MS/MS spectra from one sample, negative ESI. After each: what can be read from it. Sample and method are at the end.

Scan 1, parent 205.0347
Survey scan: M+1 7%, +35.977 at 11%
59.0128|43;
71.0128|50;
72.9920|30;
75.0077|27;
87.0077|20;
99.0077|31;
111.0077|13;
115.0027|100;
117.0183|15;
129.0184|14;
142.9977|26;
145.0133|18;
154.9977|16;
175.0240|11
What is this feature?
Ion formula C7H9O7-; adduct and structure open. It comes off at 84 s. CE 30.

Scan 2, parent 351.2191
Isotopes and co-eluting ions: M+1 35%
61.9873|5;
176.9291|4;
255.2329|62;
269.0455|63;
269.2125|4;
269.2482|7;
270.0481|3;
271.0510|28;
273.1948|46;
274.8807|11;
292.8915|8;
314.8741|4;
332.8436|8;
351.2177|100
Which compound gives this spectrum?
Unassigned. It comes off at 76 s. CE 30.

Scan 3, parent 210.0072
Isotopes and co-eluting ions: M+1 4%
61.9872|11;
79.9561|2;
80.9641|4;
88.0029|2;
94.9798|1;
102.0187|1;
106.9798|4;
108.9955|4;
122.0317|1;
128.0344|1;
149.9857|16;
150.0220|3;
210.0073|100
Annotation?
Ion formula C5H8NO6S-; adduct and structure open. Class: Carboxylic acids and derivatives. It comes off at 88 s. CE 30.

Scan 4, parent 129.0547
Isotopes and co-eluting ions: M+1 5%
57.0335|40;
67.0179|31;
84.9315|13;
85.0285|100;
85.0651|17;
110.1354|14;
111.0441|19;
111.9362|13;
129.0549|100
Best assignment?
Ion formula C6H9O3-; adduct and structure open. It comes off at 69 s. CE 30.

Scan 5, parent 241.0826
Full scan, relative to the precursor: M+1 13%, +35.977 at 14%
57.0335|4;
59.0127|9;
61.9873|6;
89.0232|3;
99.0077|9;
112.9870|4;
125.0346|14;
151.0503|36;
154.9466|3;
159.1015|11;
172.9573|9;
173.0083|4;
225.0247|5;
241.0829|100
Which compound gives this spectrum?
Ion formula C10H13N2O5-; adduct and structure open. Class: Pyrimidine nucleosides. It comes off at 72 s. CE 30.

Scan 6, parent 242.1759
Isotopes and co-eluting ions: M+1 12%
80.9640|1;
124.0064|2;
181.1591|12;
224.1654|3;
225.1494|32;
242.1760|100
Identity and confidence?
Ion C13H24NO3-, likely [M-H]- of C13H25NO3; structure open. Class: Fatty Acyls. It comes off at 70 s. CE 30.
Structure candidates for C13H25NO3 [M-H]-, most likely first: 13-amino-13-oxotridecanoic acid, NC(=O)CCCCCCCCCCCC(=O)O (in silico), p=0.17; not listed, p=0.83

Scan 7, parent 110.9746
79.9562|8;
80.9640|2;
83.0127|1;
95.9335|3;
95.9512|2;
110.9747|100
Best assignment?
Ion formula CH3O4S-; adduct and structure open. Class: Organic sulfuric acids and derivatives. It comes off at 84 s. CE 30.

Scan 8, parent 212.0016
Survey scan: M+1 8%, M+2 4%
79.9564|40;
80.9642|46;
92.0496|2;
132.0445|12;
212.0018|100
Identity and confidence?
Indoxyl sulfate, C8H7NO4S, [M-H]-, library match (level 2). SMILES O=S(=O)(O)Oc1c[nH]c2ccccc12. Class: Organic acids and derivatives > Organic sulfuric acids and derivatives. It comes off at 81 s. CE 30.

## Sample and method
Organism or sample type: Mus musculus
Mass spectrometer: Thermo Q Exactive HF-X Orbitrap
Run details: treatment: fed (control); method: HILIC negative mode; material: Liver; extract: acetonitrile/methanol/water 4/4/2; genotype: wild type; chromatography: HILIC; Merck ZIC-HILIC (2.1x100 mm, 3.5 μm)
Dataset: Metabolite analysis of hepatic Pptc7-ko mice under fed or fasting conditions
